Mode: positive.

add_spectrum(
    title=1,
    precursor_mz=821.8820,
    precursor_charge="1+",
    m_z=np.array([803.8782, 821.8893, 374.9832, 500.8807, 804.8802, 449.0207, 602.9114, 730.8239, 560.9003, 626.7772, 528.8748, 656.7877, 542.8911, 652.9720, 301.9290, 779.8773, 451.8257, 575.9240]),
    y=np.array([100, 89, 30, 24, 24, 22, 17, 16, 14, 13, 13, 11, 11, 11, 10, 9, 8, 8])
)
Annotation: C19H26I3N3O9, [M+H]+: Iohexol or an isomer (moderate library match). CC(=O)N(CC(O)CO)c1c(I)c(C(=O)NCC(O)CO)c(I)c(C(=O)NCC(O)CO)c1I. Eluted at 1.3 min.

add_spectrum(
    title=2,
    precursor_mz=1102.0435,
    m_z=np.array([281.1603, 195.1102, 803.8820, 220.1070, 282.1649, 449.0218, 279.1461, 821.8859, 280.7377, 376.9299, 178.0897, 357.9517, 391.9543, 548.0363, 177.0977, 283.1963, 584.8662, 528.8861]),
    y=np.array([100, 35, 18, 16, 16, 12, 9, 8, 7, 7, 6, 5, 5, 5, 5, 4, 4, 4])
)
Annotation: No confident match or formula. Eluted at 1.5 min.

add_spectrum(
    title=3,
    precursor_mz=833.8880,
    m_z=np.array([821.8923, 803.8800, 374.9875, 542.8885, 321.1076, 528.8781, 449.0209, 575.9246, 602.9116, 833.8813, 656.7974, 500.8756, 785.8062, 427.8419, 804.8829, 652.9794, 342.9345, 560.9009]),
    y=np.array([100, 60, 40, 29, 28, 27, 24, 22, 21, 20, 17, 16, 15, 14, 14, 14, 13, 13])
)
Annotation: No confident match or formula. Eluted at 1.5 min.

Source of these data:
Species: Homo sapiens
Mass spectrometer: maXis
Study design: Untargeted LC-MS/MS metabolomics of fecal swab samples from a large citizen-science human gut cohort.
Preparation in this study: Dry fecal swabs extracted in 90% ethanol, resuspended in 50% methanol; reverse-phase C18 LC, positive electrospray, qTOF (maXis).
Clinical group: unhealthy (not otherwise specified)
Material: feces
Extract: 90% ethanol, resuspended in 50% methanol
Data set: AmericanGut3K dataset
